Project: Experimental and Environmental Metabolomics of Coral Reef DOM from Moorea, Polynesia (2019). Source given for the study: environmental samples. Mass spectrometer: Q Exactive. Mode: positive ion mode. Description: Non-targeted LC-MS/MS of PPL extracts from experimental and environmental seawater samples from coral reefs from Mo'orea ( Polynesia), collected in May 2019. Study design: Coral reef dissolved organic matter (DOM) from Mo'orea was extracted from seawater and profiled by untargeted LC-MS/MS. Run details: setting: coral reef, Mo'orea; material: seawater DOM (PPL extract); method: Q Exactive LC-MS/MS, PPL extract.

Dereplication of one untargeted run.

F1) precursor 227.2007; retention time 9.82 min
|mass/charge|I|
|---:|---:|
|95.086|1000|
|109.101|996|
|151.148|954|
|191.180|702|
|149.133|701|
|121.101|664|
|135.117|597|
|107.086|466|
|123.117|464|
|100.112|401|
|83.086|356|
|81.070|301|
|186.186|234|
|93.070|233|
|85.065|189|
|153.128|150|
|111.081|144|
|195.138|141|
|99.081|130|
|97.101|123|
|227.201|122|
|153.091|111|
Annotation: Likely formula C14H26O2 ([M+H]+, ion C14H27O2+).
Peak assignments: 81.070 = C6H9+ (C8H18O2 lost) | 83.086 = C6H11+ (C8H16O2 lost) | 85.065 = C5H9O+ (C9H18O lost) | 93.070 = C7H9+ (C7H18O2 lost) | 95.086 = C7H11+ (C7H16O2 lost) | 97.101 = C7H13+ (C7H14O2 lost) | 99.081 = C6H11O+ (C8H16O lost) | 107.086 = C8H11+ (C6H16O2 lost) | 109.101 = C8H13+ (C6H14O2 lost) | 111.081 = C7H11O+ (C7H16O lost) | 121.101 = C9H13+ (C5H14O2 lost) | 123.117 = C9H15+ (C5H12O2 lost) | 149.133 = C11H17+ (C3H10O2 lost) | 151.148 = C11H19+ (C3H8O2 lost) | 153.128 = C10H17O+ (C4H10O lost) | 191.180 = C14H23+ (2 H2O lost) | 227.201 = C14H27O2+ (precursor)

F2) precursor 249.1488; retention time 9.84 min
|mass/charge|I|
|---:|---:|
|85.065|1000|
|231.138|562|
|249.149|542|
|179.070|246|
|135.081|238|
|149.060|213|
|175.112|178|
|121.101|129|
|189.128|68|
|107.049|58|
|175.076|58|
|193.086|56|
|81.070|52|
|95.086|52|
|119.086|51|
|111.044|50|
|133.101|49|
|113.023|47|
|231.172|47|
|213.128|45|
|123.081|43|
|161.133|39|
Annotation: Likely formula C15H20O3 ([M+H]+, ion C15H21O3+).
Peak assignments: 81.070 = C6H9+ (C9H12O3 lost) | 85.065 = C5H9O+ (C10H12O2 lost) | 95.086 = C7H11+ (C8H10O3 lost) | 107.049 = C7H7O+ (C8H14O2 lost) | 111.044 = C6H7O2+ (C9H14O lost) | 113.023 = C5H5O3+ (C10H16 lost) | 119.086 = C9H11+ (C6H10O3 lost) | 121.101 = C9H13+ (C6H8O3 lost) | 123.081 = C8H11O+ (C7H10O2 lost) | 133.101 = C10H13+ (C5H8O3 lost) | 135.081 = C9H11O+ (C6H10O2 lost) | 149.060 = C9H9O2+ (C6H12O lost) | 175.076 = C11H11O2+ (C4H10O lost) | 175.112 = C12H15O+ (C3H6O2 lost) | 179.070 = C10H11O3+ (C5H10 lost) | 189.128 = C13H17O+ (C2H4O2 lost) | 193.086 = C11H13O3+ (C4H8 lost) | 213.128 = C15H17O+ (2 H2O lost) | 231.138 = C15H19O2+ (H2O lost) | 249.149 = C15H21O3+ (precursor)

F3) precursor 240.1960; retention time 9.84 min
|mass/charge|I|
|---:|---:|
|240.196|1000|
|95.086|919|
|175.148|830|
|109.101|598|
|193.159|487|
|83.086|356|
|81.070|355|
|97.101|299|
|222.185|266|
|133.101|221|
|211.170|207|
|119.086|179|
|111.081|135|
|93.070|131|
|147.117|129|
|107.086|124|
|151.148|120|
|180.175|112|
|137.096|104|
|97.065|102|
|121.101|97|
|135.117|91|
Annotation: The ion is C14H26NO2+.
Peak assignments: 81.070 = C6H9+ (C8H17NO2 lost) | 83.086 = C6H11+ (C8H15NO2 lost) | 93.070 = C7H9+ (C7H17NO2 lost) | 95.086 = C7H11+ (C7H15NO2 lost) | 97.065 = C6H9O+ (C8H17NO lost) | 97.101 = C7H13+ (C7H13NO2 lost) | 107.086 = C8H11+ (C6H15NO2 lost) | 109.101 = C8H13+ (C6H13NO2 lost) | 111.081 = C7H11O+ (C7H15NO lost) | 119.086 = C9H11+ (C5H15NO2 lost) | 121.101 = C9H13+ (C5H13NO2 lost) | 135.117 = C10H15+ (C4H11NO2 lost) | 137.096 = C9H13O+ (C5H13NO lost) | 147.117 = C11H15+ (C3H11NO2 lost) | 151.148 = C11H19+ (C3H7NO2 lost) | 175.148 = C13H19+ (CH7NO2 lost) | 180.175 = C12H22N+ (C2H4O2 lost) | 193.159 = C13H21O+ (CH5NO lost) | 211.170 = C13H23O2+ (CH3N lost) | 222.185 = C14H24NO+ (H2O lost) | 240.196 = C14H26NO2+ (precursor)

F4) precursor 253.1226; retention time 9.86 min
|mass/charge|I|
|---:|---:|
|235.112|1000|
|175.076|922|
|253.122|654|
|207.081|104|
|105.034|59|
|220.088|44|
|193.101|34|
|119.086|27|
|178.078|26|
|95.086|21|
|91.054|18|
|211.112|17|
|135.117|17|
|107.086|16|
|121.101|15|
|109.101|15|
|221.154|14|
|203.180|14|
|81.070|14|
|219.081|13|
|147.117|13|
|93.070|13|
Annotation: Likely formula C17H16O2 ([M+H]+, ion C17H17O2+).
Peak assignments: 105.034 = C7H5O+ (C10H12O lost) | 175.076 = C11H11O2+ (C6H6 lost) | 207.081 = C15H11O+ (C2H6O lost) | 235.112 = C17H15O+ (H2O lost) | 253.122 = C17H17O2+ (precursor)

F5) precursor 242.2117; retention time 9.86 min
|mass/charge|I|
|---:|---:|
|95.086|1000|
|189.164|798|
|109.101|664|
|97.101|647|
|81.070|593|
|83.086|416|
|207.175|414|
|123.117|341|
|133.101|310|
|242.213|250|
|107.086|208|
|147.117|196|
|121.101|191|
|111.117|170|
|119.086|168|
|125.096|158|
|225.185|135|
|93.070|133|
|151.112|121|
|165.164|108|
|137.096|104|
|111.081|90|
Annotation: The ion is C14H28NO2+.
Peak assignments: 81.070 = C6H9+ (C8H19NO2 lost) | 83.086 = C6H11+ (C8H17NO2 lost) | 93.070 = C7H9+ (C7H19NO2 lost) | 95.086 = C7H11+ (C7H17NO2 lost) | 97.101 = C7H13+ (C7H15NO2 lost) | 107.086 = C8H11+ (C6H17NO2 lost) | 109.101 = C8H13+ (C6H15NO2 lost) | 111.081 = C7H11O+ (C7H17NO lost) | 111.117 = C8H15+ (C6H13NO2 lost) | 119.086 = C9H11+ (C5H17NO2 lost) | 121.101 = C9H13+ (C5H15NO2 lost) | 123.117 = C9H15+ (C5H13NO2 lost) | 125.096 = C8H13O+ (C6H15NO lost) | 133.101 = C10H13+ (C4H15NO2 lost) | 147.117 = C11H15+ (C3H13NO2 lost) | 165.164 = C12H21+ (C2H7NO2 lost) | 189.164 = C14H21+ (2 H2O + NH3 lost) | 207.175 = C14H23O+ (H2O + NH3 lost) | 225.185 = C14H25O2+ (NH3 lost) | 242.213 = C14H28NO2+ (precursor)

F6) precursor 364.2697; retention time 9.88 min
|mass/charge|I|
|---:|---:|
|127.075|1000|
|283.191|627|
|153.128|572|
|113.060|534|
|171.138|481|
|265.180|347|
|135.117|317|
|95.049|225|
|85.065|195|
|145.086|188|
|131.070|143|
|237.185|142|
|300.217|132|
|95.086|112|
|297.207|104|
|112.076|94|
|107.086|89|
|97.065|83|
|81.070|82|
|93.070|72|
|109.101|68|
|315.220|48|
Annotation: Likely formula C18H34O6 ([M+NH4]+, ion C18H38NO6+).
Peak assignments: 81.070 = C6H9+ | 85.065 = C5H9O+ | 93.070 = C7H9+ | 95.049 = C6H7O+ | 95.086 = C7H11+ | 97.065 = C6H9O+ | 107.086 = C8H11+ | 109.101 = C8H13+ | 113.060 = C6H9O2+ | 127.075 = C7H11O2+ | 131.070 = C6H11O3+ | 135.117 = C10H15+ | 145.086 = C7H13O3+ | 153.128 = C10H17O+ | 171.138 = C10H19O2+ (C8H19NO4 lost) | 237.185 = C15H25O2+ (C3H13NO4 lost) | 265.180 = C16H25O3+ (C2H13NO3 lost) | 283.191 = C16H27O4+ (C2H11NO2 lost) | 297.207 = C17H29O4+ (CH9NO2 lost) | 300.217 = C16H30NO4+ (C2H8O2 lost)

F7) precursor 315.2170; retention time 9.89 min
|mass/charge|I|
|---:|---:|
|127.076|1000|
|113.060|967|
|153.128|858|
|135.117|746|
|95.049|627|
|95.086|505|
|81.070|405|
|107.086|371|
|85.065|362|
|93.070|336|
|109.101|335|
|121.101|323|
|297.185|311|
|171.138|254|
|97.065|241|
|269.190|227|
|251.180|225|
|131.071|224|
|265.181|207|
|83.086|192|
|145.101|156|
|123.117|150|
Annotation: The ion is C17H31O5+.
Peak assignments: 81.070 = C6H9+ | 83.086 = C6H11+ | 85.065 = C5H9O+ | 93.070 = C7H9+ | 95.049 = C6H7O+ | 95.086 = C7H11+ | 97.065 = C6H9O+ | 107.086 = C8H11+ | 109.101 = C8H13+ | 113.060 = C6H9O2+ | 121.101 = C9H13+ (C8H18O5 lost) | 123.117 = C9H15+ (C8H16O5 lost) | 127.076 = C7H11O2+ (C10H20O3 lost) | 131.071 = C6H11O3+ (C11H20O2 lost) | 135.117 = C10H15+ (C7H16O5 lost) | 145.101 = C11H13+ (C6H18O5 lost) | 153.128 = C10H17O+ (C7H14O4 lost) | 171.138 = C10H19O2+ (C7H12O3 lost) | 265.181 = C16H25O3+ (CH6O2 lost)

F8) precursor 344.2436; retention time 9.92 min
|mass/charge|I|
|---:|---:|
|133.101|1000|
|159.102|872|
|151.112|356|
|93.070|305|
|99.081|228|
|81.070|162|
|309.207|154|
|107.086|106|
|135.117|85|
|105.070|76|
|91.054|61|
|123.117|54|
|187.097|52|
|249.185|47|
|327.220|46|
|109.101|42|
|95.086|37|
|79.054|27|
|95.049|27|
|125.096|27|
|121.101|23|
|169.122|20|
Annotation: The ion is C18H34NO5+.
Peak assignments: 81.070 = C6H9+ | 91.054 = C7H7+ | 93.070 = C7H9+ | 99.081 = C6H11O+ | 105.070 = C8H9+ | 107.086 = C8H11+ | 109.101 = C8H13+ | 123.117 = C9H15+ | 133.101 = C10H13+ | 135.117 = C10H15+ | 151.112 = C10H15O+ (C8H19NO4 lost) | 159.102 = C8H15O3+ (C10H19NO2 lost) | 187.097 = C9H15O4+ (C9H19NO lost) | 249.185 = C16H25O2+ (C2H9NO3 lost) | 309.207 = C18H29O4+ (H2O + NH3 lost)

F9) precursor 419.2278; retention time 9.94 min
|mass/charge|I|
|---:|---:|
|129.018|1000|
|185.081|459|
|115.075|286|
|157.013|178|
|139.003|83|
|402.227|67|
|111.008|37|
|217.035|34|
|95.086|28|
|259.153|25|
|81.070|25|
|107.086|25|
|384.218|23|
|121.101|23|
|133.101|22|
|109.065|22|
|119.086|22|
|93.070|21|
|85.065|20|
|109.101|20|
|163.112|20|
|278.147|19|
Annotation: Likely formula C20H34O9 ([M+H]+, ion C20H35O9+). Likely class: Carboxylic acids and derivatives.
Chance of each structure for C20H34O9 [M+H]+: CCCCOC(=O)COC(=O)CC(O)(CC(=O)OCCCC)C(=O)OCCCC (0.09) | CCCCOC(=O)COC(=O)C(O)(CC(=O)OCCCC)CC(=O)OCCCC (0.07) | none of these (0.84)
Peak assignments: 115.075 = C6H11O2+ | 129.018 = C5H5O4+ | 157.013 = C6H5O5+ | 185.081 = C9H13O4+

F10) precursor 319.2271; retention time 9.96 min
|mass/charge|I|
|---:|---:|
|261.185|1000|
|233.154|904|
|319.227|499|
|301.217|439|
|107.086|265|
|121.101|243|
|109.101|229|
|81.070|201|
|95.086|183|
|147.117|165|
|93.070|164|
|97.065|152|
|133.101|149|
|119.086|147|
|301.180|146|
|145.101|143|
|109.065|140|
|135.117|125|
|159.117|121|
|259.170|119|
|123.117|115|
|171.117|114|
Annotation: The ion is C20H31O3+.
Peak assignments: 81.070 = C6H9+ | 93.070 = C7H9+ | 95.086 = C7H11+ | 97.065 = C6H9O+ | 107.086 = C8H11+ | 109.065 = C7H9O+ | 109.101 = C8H13+ | 119.086 = C9H11+ | 121.101 = C9H13+ (C11H18O3 lost) | 123.117 = C9H15+ (C11H16O3 lost) | 133.101 = C10H13+ (C10H18O3 lost) | 135.117 = C10H15+ (C10H16O3 lost) | 145.101 = C11H13+ (C9H18O3 lost) | 147.117 = C11H15+ (C9H16O3 lost) | 159.117 = C12H15+ (C8H16O3 lost) | 171.117 = C13H15+ (C7H16O3 lost) | 233.154 = C15H21O2+ (C5H10O lost) | 259.170 = C17H23O2+ (C3H8O lost) | 261.185 = C17H25O2+ (C3H6O lost) | 301.217 = C20H29O2+ (H2O lost) | 319.227 = C20H31O3+ (precursor)

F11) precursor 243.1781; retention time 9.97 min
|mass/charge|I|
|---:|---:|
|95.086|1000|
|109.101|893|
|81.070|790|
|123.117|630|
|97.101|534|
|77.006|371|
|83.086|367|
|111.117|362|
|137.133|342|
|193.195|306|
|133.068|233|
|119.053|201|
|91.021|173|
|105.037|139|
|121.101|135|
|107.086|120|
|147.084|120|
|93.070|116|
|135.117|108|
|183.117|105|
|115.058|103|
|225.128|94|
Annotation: No confident match or formula.

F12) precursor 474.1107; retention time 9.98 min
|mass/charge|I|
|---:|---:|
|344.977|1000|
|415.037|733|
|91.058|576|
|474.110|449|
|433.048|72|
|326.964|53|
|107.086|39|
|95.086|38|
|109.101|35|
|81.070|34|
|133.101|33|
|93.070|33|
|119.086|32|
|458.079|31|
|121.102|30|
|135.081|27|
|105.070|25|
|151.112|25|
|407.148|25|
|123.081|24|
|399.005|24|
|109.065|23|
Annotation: Unknown.

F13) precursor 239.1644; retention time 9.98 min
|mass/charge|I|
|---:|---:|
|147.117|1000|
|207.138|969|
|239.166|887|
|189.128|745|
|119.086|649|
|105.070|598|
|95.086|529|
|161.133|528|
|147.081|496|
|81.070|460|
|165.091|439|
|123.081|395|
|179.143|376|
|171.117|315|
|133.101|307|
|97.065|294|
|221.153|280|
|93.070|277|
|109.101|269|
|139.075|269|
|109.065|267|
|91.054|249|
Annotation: No annotation.

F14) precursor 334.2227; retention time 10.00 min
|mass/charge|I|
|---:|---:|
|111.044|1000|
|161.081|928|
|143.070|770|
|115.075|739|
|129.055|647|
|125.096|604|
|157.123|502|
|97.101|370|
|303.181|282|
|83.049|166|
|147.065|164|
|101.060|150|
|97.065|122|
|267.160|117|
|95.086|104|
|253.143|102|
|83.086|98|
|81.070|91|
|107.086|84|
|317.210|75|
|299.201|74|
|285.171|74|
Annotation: The ion is C16H32NO6+. Likely class: Fatty Acyls.
Peak assignments: 81.070 = C6H9+ | 83.049 = C5H7O+ | 83.086 = C6H11+ | 95.086 = C7H11+ | 97.065 = C6H9O+ | 97.101 = C7H13+ | 101.060 = C5H9O2+ | 107.086 = C8H11+ | 111.044 = C6H7O2+ | 115.075 = C6H11O2+ | 125.096 = C8H13O+ | 129.055 = C6H9O3+ | 143.070 = C7H11O3+ (C9H21NO3 lost) | 147.065 = C6H11O4+ (C10H21NO2 lost) | 157.123 = C9H17O2+ (C7H15NO4 lost) | 161.081 = C7H13O4+ (C9H19NO2 lost) | 253.143 = C14H21O4+ (C2H11NO2 lost) | 267.160 = C15H23O4+ (CH9NO2 lost) | 285.171 = C15H25O5+ (CH7NO lost) | 303.181 = C15H27O6+ (CH5N lost)

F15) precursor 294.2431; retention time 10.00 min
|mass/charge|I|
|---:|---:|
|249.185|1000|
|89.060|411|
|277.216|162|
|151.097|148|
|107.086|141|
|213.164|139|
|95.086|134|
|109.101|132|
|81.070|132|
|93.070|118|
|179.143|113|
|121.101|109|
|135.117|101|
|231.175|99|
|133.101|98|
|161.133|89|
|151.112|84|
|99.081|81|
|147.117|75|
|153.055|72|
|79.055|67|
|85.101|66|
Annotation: The ion is C18H32NO2+.
Peak assignments: 79.055 = C6H7+ | 81.070 = C6H9+ | 85.101 = C6H13+ | 93.070 = C7H9+ | 95.086 = C7H11+ (C11H21NO2 lost) | 99.081 = C6H11O+ (C12H21NO lost) | 107.086 = C8H11+ (C10H21NO2 lost) | 109.101 = C8H13+ (C10H19NO2 lost) | 121.101 = C9H13+ (C9H19NO2 lost) | 133.101 = C10H13+ (C8H19NO2 lost) | 135.117 = C10H15+ (C8H17NO2 lost) | 147.117 = C11H15+ (C7H17NO2 lost) | 151.112 = C10H15O+ (C8H17NO lost) | 161.133 = C12H17+ (C6H15NO2 lost) | 179.143 = C12H19O+ (C6H13NO lost) | 213.164 = C16H21+ (C2H11NO2 lost) | 231.175 = C16H23O+ (C2H9NO lost) | 249.185 = C16H25O2+ (C2H7N lost) | 277.216 = C18H29O2+ (NH3 lost)

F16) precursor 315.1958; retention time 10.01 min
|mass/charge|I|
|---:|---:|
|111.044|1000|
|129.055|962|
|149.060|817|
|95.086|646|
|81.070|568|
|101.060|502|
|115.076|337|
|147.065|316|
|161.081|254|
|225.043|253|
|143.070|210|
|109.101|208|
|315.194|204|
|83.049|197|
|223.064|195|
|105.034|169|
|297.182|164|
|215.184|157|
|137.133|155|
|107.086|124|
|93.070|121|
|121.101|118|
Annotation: The ion is C20H27O3+.
Peak assignments: 81.070 = C6H9+ | 83.049 = C5H7O+ | 93.070 = C7H9+ | 95.086 = C7H11+ | 101.060 = C5H9O2+ | 105.034 = C7H5O+ | 107.086 = C8H11+ | 109.101 = C8H13+ | 111.044 = C6H7O2+ | 115.076 = C6H11O2+ | 121.101 = C9H13+ (C11H14O3 lost) | 129.055 = C6H9O3+ (C14H18 lost) | 137.133 = C10H17+ (C10H10O3 lost) | 143.070 = C7H11O3+ (C13H16 lost) | 149.060 = C9H9O2+ (C11H18O lost) | 315.194 = C20H27O3+ (precursor)

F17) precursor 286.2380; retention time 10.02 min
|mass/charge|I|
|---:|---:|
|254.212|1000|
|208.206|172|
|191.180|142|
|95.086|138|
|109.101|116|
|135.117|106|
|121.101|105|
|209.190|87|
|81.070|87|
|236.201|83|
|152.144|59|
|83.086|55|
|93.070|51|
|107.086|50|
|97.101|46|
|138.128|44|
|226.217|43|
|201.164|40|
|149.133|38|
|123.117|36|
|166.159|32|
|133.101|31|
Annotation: Likely formula C16H31NO3 ([M+H]+, ion C16H32NO3+).
Peak assignments: 81.070 = C6H9+ | 83.086 = C6H11+ | 93.070 = C7H9+ (C9H23NO3 lost) | 95.086 = C7H11+ (C9H21NO3 lost) | 97.101 = C7H13+ (C9H19NO3 lost) | 107.086 = C8H11+ (C8H21NO3 lost) | 109.101 = C8H13+ (C8H19NO3 lost) | 121.101 = C9H13+ (C7H19NO3 lost) | 135.117 = C10H15+ (C6H17NO3 lost) | 138.128 = C9H16N+ (C7H16O3 lost) | 152.144 = C10H18N+ (C6H14O3 lost) | 191.180 = C14H23+ (C2H9NO3 lost) | 208.206 = C14H26N+ (C2H6O3 lost) | 209.190 = C14H25O+ (C2H7NO2 lost) | 226.217 = C14H28NO+ (C2H4O2 lost) | 236.201 = C15H26NO+ (CH6O2 lost) | 254.212 = C15H28NO2+ (CH4O lost)

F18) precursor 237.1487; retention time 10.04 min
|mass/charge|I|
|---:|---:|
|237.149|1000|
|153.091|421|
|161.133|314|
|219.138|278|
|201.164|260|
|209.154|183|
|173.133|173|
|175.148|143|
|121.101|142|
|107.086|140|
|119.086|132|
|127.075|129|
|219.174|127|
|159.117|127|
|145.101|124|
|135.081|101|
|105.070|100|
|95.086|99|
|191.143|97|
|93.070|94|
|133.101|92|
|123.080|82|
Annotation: The ion is C14H21O3+.
Peak assignments: 93.070 = C7H9+ (C7H12O3 lost) | 95.086 = C7H11+ (C7H10O3 lost) | 105.070 = C8H9+ (C6H12O3 lost) | 107.086 = C8H11+ (C6H10O3 lost) | 119.086 = C9H11+ (C5H10O3 lost) | 121.101 = C9H13+ (C5H8O3 lost) | 123.080 = C8H11O+ (C6H10O2 lost) | 127.075 = C7H11O2+ (C7H10O lost) | 133.101 = C10H13+ (C4H8O3 lost) | 135.081 = C9H11O+ (C5H10O2 lost) | 145.101 = C11H13+ (C3H8O3 lost) | 153.091 = C9H13O2+ (C5H8O lost) | 159.117 = C12H15+ (C2H6O3 lost) | 161.133 = C12H17+ (C2H4O3 lost) | 173.133 = C13H17+ (CH2O2 + H2O lost) | 175.148 = C13H19+ (CH2O3 lost) | 191.143 = C13H19O+ (CH2O2 lost) | 209.154 = C13H21O2+ (CO lost) | 219.138 = C14H19O2+ (H2O lost) | 237.149 = C14H21O3+ (precursor)

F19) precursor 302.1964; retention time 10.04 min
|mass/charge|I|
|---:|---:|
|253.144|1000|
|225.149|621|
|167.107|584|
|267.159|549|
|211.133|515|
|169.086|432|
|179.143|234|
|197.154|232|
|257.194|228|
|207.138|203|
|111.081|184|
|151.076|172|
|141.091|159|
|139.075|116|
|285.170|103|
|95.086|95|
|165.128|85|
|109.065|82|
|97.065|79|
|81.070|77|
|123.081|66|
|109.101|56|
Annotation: The ion is C15H28NO5+.
Peak assignments: 81.070 = C6H9+ | 95.086 = C7H11+ | 97.065 = C6H9O+ | 109.065 = C7H9O+ (C8H19NO4 lost) | 109.101 = C8H13+ (C7H15NO5 lost) | 111.081 = C7H11O+ (C8H17NO4 lost) | 123.081 = C8H11O+ (C7H17NO4 lost) | 139.075 = C8H11O2+ (C7H17NO3 lost) | 141.091 = C8H13O2+ (C7H15NO3 lost) | 151.076 = C9H11O2+ (C6H17NO3 lost) | 165.128 = C11H17O+ (C4H11NO4 lost) | 167.107 = C10H15O2+ (C5H13NO3 lost) | 169.086 = C9H13O3+ (C6H15NO2 lost) | 179.143 = C12H19O+ (C3H9NO4 lost) | 197.154 = C12H21O2+ (C3H7NO3 lost) | 207.138 = C13H19O2+ (C2H9NO3 lost) | 211.133 = C12H19O3+ (C3H9NO2 lost) | 225.149 = C13H21O3+ (C2H7NO2 lost) | 253.144 = C14H21O4+ (CH7NO lost) | 267.159 = C15H23O4+ (H2O + NH3 lost) | 285.170 = C15H25O5+ (NH3 lost)

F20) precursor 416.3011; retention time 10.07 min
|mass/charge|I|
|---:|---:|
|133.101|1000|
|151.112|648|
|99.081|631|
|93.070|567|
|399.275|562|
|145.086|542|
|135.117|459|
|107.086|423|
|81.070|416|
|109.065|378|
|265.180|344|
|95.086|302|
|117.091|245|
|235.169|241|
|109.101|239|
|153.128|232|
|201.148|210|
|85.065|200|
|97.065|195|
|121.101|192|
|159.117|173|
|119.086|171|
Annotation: Likely formula C22H38O6 ([M+NH4]+, ion C22H42NO6+).
Peak assignments: 81.070 = C6H9+ | 85.065 = C5H9O+ | 93.070 = C7H9+ | 95.086 = C7H11+ | 97.065 = C6H9O+ | 99.081 = C6H11O+ | 107.086 = C8H11+ | 109.065 = C7H9O+ | 109.101 = C8H13+ | 117.091 = C6H13O2+ | 119.086 = C9H11+ | 121.101 = C9H13+ | 133.101 = C10H13+ | 135.117 = C10H15+ | 145.086 = C7H13O3+ | 151.112 = C10H15O+ | 153.128 = C10H17O+ | 159.117 = C12H15+ | 201.148 = C11H21O3+ | 399.275 = C22H39O6+ (NH3 lost)

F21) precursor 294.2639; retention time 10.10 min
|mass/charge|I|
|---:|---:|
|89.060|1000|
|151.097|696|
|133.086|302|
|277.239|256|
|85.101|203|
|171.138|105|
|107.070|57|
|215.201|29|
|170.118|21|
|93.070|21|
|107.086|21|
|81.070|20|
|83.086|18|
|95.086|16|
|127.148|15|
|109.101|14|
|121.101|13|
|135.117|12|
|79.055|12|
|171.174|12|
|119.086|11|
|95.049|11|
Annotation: Likely formula C15H32O4 ([M+NH4]+, ion C15H36NO4+). Likely class: Organooxygen compounds.
Chance of each structure for C15H32O4 [M+NH4]+: 2-[2-(2-nonoxyethoxy)ethoxy]ethanol, CCCCCCCCCOCCOCCOCCO (0.45) | 2-[2-[2-(7-methyloctoxy)ethoxy]ethoxy]ethanol, CC(C)CCCCCCOCCOCCOCCO (0.04) | none of these (0.51)
Peak assignments: 85.101 = C6H13+ | 107.070 = C4H11O3+ (C11H25NO lost) | 151.097 = C6H15O4+ (C9H21N lost) | 277.239 = C15H33O4+ (NH3 lost)

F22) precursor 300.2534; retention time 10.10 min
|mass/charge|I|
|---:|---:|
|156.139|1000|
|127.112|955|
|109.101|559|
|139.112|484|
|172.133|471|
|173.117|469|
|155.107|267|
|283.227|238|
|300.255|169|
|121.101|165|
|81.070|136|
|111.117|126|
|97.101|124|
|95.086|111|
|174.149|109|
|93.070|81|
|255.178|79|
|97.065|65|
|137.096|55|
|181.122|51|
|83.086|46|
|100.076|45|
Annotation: The ion is C17H34NO3+.
Peak assignments: 81.070 = C6H9+ | 83.086 = C6H11+ | 93.070 = C7H9+ | 95.086 = C7H11+ | 97.065 = C6H9O+ | 97.101 = C7H13+ | 100.076 = C5H10NO+ | 109.101 = C8H13+ (C9H21NO3 lost) | 111.117 = C8H15+ (C9H19NO3 lost) | 121.101 = C9H13+ (C8H21NO3 lost) | 127.112 = C8H15O+ (C9H19NO2 lost) | 137.096 = C9H13O+ (C8H21NO2 lost) | 139.112 = C9H15O+ (C8H19NO2 lost) | 155.107 = C9H15O2+ (C8H19NO lost) | 156.139 = C9H18NO+ (C8H16O2 lost) | 172.133 = C9H18NO2+ (C8H16O lost) | 173.117 = C9H17O3+ (C8H17N lost) | 174.149 = C9H20NO2+ (C8H14O lost) | 283.227 = C17H31O3+ (NH3 lost) | 300.255 = C17H34NO3+ (precursor)

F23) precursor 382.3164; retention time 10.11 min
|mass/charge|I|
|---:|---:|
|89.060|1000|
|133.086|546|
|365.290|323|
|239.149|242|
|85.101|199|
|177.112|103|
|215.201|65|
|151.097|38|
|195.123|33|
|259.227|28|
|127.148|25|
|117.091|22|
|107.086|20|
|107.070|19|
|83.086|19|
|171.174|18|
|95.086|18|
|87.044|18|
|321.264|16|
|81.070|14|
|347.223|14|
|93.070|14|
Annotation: Likely formula C19H40O6 ([M+NH4]+, ion C19H44NO6+). Likely class: Organooxygen compounds.
Chance of each structure for C19H40O6 [M+NH4]+: 3,6,9,12,15-Pentaoxatetracosan-1-ol, CCCCCCCCCOCCOCCOCCOCCOCCO (0.30) | CC(C)CCCCCCOCCOCCOCCOCCOCCO (0.05) | CCCCCC(C)CCOCCOCCOCCOCCOCCO (0.03) | none of these (0.62)
Peak assignments: 85.101 = C6H13+ | 89.060 = C4H9O2+ | 133.086 = C6H13O3+ | 177.112 = C8H17O4+ | 239.149 = C10H23O6+ (C9H21N lost) | 365.290 = C19H41O6+ (NH3 lost)

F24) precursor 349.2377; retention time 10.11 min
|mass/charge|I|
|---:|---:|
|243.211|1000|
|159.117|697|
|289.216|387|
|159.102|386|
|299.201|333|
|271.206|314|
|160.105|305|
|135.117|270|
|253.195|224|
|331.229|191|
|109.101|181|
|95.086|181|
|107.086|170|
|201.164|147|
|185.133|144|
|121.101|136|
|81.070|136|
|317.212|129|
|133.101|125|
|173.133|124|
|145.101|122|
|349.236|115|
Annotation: Likely formula C21H32O4 ([M+H]+, ion C21H33O4+).
Peak assignments: 81.070 = C6H9+ | 95.086 = C7H11+ | 107.086 = C8H11+ | 109.101 = C8H13+ | 121.101 = C9H13+ | 133.101 = C10H13+ | 135.117 = C10H15+ | 145.101 = C11H13+ | 159.102 = C8H15O3+ (C13H18O lost) | 159.117 = C12H15+ (C9H18O4 lost) | 173.133 = C13H17+ (C8H16O4 lost) | 185.133 = C14H17+ (C7H16O4 lost) | 201.164 = C15H21+ (C6H12O4 lost) | 243.211 = C18H27+ (C3H6O4 lost) | 253.195 = C19H25+ (C2H8O4 lost) | 271.206 = C19H27O+ (C2H6O3 lost) | 289.216 = C19H29O2+ (C2H4O2 lost) | 299.201 = C20H27O2+ (CH6O2 lost) | 317.212 = C20H29O3+ (CH4O lost) | 349.236 = C21H33O4+ (precursor)

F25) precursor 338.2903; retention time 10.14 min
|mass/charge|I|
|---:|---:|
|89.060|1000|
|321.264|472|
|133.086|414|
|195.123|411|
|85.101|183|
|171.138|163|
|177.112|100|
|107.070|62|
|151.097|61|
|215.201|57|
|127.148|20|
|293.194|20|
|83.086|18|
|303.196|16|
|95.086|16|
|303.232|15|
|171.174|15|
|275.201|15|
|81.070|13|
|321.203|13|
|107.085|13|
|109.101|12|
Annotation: Likely formula C17H36O5 ([M+NH4]+, ion C17H40NO5+). Likely class: Organooxygen compounds.
Chance of each structure for C17H36O5 [M+NH4]+: 2-[2-[2-(2-nonoxyethoxy)ethoxy]ethoxy]ethanol, CCCCCCCCCOCCOCCOCCOCCO (0.34) | 2-[2-[2-[2-(7-methyloctoxy)ethoxy]ethoxy]ethoxy]ethanol, CC(C)CCCCCCOCCOCCOCCOCCO (0.06) | none of these (0.60)
Peak assignments: 85.101 = C6H13+ | 107.070 = C4H11O3+ | 151.097 = C6H15O4+ (C11H25NO lost) | 171.138 = C10H19O2+ (C7H21NO3 lost) | 195.123 = C8H19O5+ (C9H21N lost) | 321.264 = C17H37O5+ (NH3 lost)
